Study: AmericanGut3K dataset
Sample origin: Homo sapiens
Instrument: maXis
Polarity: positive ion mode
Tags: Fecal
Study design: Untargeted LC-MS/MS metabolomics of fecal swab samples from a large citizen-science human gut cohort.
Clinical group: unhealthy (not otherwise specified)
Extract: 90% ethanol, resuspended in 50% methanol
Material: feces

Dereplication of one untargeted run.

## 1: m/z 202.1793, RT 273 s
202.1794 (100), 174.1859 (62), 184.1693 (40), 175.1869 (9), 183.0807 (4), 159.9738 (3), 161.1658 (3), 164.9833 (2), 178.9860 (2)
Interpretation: Likely formula C11H23NO2 ([M+H]+, ion C11H24NO2+). Estimated probability 0.96.
Chance of each structure for C11H23NO2 [M+H]+: CCCCCCCCN(C=O)CCO (in silico) (0.18); none of these (0.82)
Peak formulas, by exact mass: 202.1794 = C11H24NO2+ precursor; 184.1693 = C11H22NO+ (H2O lost); 174.1859 = C10H24NO+ (CO lost)

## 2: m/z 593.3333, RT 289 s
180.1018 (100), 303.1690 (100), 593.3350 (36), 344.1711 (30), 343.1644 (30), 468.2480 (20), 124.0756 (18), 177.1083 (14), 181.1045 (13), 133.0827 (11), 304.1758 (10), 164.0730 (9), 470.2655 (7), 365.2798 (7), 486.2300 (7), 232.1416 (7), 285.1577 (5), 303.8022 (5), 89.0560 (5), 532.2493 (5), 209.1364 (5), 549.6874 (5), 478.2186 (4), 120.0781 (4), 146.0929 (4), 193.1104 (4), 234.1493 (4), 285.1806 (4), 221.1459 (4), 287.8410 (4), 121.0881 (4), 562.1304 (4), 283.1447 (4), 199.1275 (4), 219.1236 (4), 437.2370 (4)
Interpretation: Likely formula C33H44N4O6 ([M+H]+, ion C33H45N4O6+). Estimated probability 0.93.
Chance of each structure for C33H44N4O6 [M+H]+: Urobilinogen, CCC1=C(C)C(Cc2[nH]c(Cc3[nH]c(CC4NC(=O)C(C)=C4CC)c(C)c3CCC(=O)O)c(CCC(=O)O)c2C)NC1=O (0.47); CCC1=C(C)C(Cc2[nH]c(Cc3[nH]c(CC4NC(=O)C(CC)=C4C)c(C)c3CCC(=O)O)c(CCC(=O)O)c2C)NC1=O (0.14); none of these (0.39)
Peak formulas, by exact mass: 593.3350 = C33H45N4O6+ precursor; 478.2186 = C28H32NO6+ (C5H13N3 lost); 468.2480 = C26H34N3O5+ (C7H11NO lost); 365.2798 = C21H37N2O3+; 344.1711 = C19H24N2O4+•; 343.1644 = C19H23N2O4+; 304.1758 = C14H26NO6+; 303.1690 = C17H23N2O3+; 285.1806 = C14H25N2O4+; 285.1577 = C17H21N2O2+; 234.1493 = C14H20NO2+; 180.1018 = C10H14NO2+; 146.0929 = C5H12N3O2+; 124.0756 = C7H10NO+

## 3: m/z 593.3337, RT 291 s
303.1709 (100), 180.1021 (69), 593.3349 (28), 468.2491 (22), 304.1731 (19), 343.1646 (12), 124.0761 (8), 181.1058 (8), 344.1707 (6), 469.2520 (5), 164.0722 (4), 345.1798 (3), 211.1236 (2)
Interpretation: Likely formula C33H44N4O6 ([M+H]+, ion C33H45N4O6+). Class: Tetrapyrroles and derivatives. Estimated probability 0.99.
Chance of each structure for C33H44N4O6 [M+H]+: Urobilinogen, CCC1=C(C)C(Cc2[nH]c(Cc3[nH]c(CC4NC(=O)C(C)=C4CC)c(C)c3CCC(=O)O)c(CCC(=O)O)c2C)NC1=O (0.47); CCC1=C(C)C(Cc2[nH]c(Cc3[nH]c(CC4NC(=O)C(CC)=C4C)c(C)c3CCC(=O)O)c(CCC(=O)O)c2C)NC1=O (0.14); none of these (0.39)
Peak formulas, by exact mass: 593.3349 = C33H45N4O6+ precursor; 468.2491 = C26H34N3O5+ (C7H11NO lost); 343.1646 = C19H23N2O4+; 303.1709 = C17H23N2O3+; 180.1021 = C10H14NO2+; 124.0761 = C7H10NO+

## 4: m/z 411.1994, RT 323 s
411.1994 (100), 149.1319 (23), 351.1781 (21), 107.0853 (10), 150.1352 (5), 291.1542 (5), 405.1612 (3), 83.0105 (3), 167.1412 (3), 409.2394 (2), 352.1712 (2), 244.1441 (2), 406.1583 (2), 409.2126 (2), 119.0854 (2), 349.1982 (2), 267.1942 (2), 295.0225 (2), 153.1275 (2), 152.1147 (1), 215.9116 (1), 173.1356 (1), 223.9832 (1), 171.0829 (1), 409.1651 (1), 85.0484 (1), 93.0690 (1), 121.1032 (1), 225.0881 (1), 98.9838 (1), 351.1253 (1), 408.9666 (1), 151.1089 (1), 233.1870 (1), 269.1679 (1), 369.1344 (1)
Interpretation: Likely formula C19H32O8 ([M+Na]+, ion C19H32NaO8+). Estimated probability 0.93.
Peak formulas, by exact mass: 411.1994 = C19H32NaO8+ precursor; 351.1781 = C17H28NaO6+ (C2H4O2 lost); 349.1982 = C18H30NaO5+ (CH2O3 lost); 291.1542 = C15H24NaO4+ (C4H8O4 lost); 233.1870 = C14H26NaO+ (C5H6O7 lost); 167.1412 = C9H20NaO+; 153.1275 = C10H17O+; 151.1089 = C8H16NaO+; 149.1319 = C11H17+; 119.0854 = C9H11+; 107.0853 = C8H11+; 93.0690 = C7H9+; 83.0105 = C2H4NaO2+

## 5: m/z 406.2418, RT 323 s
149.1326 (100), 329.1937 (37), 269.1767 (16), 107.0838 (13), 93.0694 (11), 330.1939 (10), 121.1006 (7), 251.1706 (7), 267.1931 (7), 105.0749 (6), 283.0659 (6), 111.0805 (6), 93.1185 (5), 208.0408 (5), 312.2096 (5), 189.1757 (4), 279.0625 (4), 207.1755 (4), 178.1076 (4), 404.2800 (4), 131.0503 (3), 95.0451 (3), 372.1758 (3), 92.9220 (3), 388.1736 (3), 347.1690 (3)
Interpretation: Likely formula C19H32O8 ([M+NH4]+, ion C19H36NO8+). Estimated probability 0.94.
Peak formulas, by exact mass: 329.1937 = C17H29O6+ (C2H7NO2 lost); 269.1767 = C18H23NO+•; 149.1326 = C11H17+; 121.1006 = C9H13+; 111.0805 = C7H11O+; 93.0694 = C7H9+

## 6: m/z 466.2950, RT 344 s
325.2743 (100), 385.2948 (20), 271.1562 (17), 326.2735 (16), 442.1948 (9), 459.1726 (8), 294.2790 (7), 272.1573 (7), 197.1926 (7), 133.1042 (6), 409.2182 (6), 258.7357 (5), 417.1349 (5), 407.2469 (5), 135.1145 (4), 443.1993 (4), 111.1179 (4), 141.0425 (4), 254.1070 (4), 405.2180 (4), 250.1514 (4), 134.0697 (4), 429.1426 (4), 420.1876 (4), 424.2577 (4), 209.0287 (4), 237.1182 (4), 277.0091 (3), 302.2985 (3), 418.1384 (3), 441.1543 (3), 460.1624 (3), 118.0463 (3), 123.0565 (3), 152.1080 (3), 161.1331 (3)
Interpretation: lysophosphatidylethanolamine; LPE 17:1; C22H44NO7P; [M+H]+. Double-bond position and branching are not determined.
Peak formulas, by exact mass: 325.2743 = C20H37O3+ (C2H8NO4P lost); 294.2790 = C19H36NO+ (C3H9O6P lost)

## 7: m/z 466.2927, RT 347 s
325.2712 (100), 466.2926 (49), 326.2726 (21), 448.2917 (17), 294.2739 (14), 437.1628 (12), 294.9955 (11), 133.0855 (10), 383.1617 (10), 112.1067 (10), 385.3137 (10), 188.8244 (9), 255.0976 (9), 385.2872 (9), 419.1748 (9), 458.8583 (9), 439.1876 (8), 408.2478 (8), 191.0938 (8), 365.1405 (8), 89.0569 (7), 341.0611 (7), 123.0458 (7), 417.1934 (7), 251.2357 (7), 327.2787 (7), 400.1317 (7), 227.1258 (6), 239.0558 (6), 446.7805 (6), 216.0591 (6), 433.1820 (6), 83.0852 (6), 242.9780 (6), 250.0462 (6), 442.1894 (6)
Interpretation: Lipid: LPE 17:1 (C22H44NO7P, [M+H]+).
Peak formulas, by exact mass: 466.2926 = C22H45NO7P+ precursor; 408.2478 = C19H39NO6P+ (C3H6O lost); 325.2712 = C20H37O3+ (C2H8NO4P lost); 255.0976 = C9H20O6P+; 251.2357 = C17H31O+; 250.0462 = C8H13NO6P+; 227.1258 = C12H19O4+; 83.0852 = C6H11+

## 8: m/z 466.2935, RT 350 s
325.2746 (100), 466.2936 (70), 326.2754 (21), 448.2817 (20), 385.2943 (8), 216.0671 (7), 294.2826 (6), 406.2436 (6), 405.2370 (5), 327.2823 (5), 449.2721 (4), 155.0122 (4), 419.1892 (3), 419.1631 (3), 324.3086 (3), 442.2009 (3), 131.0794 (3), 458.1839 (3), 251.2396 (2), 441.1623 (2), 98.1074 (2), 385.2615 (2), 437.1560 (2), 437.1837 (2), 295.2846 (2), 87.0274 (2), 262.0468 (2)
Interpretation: LPE 17:1, C22H44NO7P, [M+H]+; lysophosphatidylethanolamine by its class-specific fragments.
Peak formulas, by exact mass: 466.2936 = C22H45NO7P+ precursor; 448.2817 = C22H43NO6P+ (H2O lost); 405.2370 = C20H38O6P+ (C2H7NO lost); 325.2746 = C20H37O3+ (C2H8NO4P lost)

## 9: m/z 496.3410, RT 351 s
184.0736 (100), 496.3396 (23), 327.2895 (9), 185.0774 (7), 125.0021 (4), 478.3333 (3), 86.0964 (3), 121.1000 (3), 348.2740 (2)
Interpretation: [M+H]+ of C24H50NO7P. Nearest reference: LPC 16:0; the fit is partial. Branching and the place of the chain on the backbone are not determined.
Peak formulas, by exact mass: 496.3396 = C24H51NO7P+ precursor; 184.0736 = C5H15NO4P+

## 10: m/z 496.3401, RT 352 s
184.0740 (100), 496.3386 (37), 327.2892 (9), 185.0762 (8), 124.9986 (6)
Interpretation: The ion is C24H51NO7P+. Estimated probability 0.99.
Peak formulas, by exact mass: 496.3386 = C24H51NO7P+ precursor; 327.2892 = C20H39O3+ (C4H12NO4P lost); 184.0740 = C5H15NO4P+; 124.9986 = C2H6O4P+

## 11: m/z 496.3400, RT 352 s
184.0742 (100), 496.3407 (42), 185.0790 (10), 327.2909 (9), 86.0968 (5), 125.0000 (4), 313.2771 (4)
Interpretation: The ion is C24H51NO7P+. Estimated probability 0.99.
Peak formulas, by exact mass: 496.3407 = C24H51NO7P+ precursor; 184.0742 = C12H10NO+; 125.0000 = C2H6O4P+; 86.0968 = C5H12N+

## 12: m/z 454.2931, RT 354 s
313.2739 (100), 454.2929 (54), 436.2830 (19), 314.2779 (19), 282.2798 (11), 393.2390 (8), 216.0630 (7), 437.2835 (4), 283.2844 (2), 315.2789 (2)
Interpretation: [M+H]+ of LPE 16:0, C21H44NO7P (rule-based lipid annotation).
Peak formulas, by exact mass: 454.2929 = C21H45NO7P+ precursor; 436.2830 = C21H43NO6P+ (H2O lost); 393.2390 = C19H38O6P+ (C2H7NO lost); 313.2739 = C19H37O3+ (C2H8NO4P lost); 282.2798 = C18H36NO+ (C3H9O6P lost); 216.0630 = C5H15NO6P+

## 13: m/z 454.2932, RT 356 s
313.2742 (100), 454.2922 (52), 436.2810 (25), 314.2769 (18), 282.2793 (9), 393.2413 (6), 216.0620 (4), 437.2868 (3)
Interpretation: LPE 16:0, C21H44NO7P, [M+H]+; lysophosphatidylethanolamine by its class-specific fragments.
Peak formulas, by exact mass: 454.2922 = C21H45NO7P+ precursor; 436.2810 = C21H43NO6P+ (H2O lost); 393.2413 = C19H38O6P+ (C2H7NO lost); 313.2742 = C19H37O3+ (C2H8NO4P lost); 282.2793 = C18H36NO+ (C3H9O6P lost); 216.0620 = C5H15NO6P+

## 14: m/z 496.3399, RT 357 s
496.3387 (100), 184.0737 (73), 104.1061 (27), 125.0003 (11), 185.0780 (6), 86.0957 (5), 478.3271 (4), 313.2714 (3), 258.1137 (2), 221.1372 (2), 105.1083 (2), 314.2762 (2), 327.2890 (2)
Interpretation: Level 3: LPC 16:0 | C24H50NO7P | [M+H]+.
Peak formulas, by exact mass: 496.3387 = C24H51NO7P+ precursor; 478.3271 = C24H49NO6P+ (H2O lost); 313.2714 = C19H37O3+ (C5H14NO4P lost); 184.0737 = C5H15NO4P+; 125.0003 = C2H6O4P+; 104.1061 = C5H14NO+; 86.0957 = C5H12N+

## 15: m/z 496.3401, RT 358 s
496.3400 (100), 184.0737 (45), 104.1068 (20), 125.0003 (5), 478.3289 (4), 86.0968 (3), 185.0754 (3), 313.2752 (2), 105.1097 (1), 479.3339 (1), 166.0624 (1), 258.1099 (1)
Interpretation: Lipid: LPC 16:0 (C24H50NO7P, [M+H]+).
Peak formulas, by exact mass: 496.3400 = C24H51NO7P+ precursor; 478.3289 = C24H49NO6P+ (H2O lost); 184.0737 = C5H15NO4P+; 125.0003 = C2H6O4P+; 104.1068 = C5H14NO+; 86.0968 = C5H12N+

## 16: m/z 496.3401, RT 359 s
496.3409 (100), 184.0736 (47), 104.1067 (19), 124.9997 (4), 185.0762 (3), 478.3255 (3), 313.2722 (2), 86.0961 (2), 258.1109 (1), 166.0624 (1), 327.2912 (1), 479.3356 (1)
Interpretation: LPC 16:0, C24H50NO7P, [M+H]+; lysophosphatidylcholine by its class-specific fragments.
Peak formulas, by exact mass: 496.3409 = C24H51NO7P+ precursor; 478.3255 = C24H49NO6P+ (H2O lost); 313.2722 = C19H37O3+ (C5H14NO4P lost); 184.0736 = C5H15NO4P+; 124.9997 = C2H6O4P+; 104.1067 = C5H14NO+

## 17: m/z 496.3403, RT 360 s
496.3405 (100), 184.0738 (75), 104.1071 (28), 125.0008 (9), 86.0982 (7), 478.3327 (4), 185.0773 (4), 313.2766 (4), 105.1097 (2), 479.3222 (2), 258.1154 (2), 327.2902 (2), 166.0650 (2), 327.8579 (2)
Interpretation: [M+H]+ of LPC 16:0, C24H50NO7P (rule-based lipid annotation).
Peak formulas, by exact mass: 496.3405 = C24H51NO7P+ precursor; 184.0738 = C5H15NO4P+; 104.1071 = C5H14NO+

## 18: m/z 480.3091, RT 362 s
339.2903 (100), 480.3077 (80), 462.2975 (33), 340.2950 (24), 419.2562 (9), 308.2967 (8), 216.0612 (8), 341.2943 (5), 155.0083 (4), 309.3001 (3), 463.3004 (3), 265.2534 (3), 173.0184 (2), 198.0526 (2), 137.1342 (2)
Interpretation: Fragments are those of a lysophosphatidylethanolamine. Mass fits LPE 18:1, C23H46NO7P, as [M+H]+.
Peak formulas, by exact mass: 480.3077 = C23H47NO7P+ precursor; 462.2975 = C23H45NO6P+ (H2O lost); 419.2562 = C21H40O6P+ (C2H7NO lost); 339.2903 = C21H39O3+ (C2H8NO4P lost)
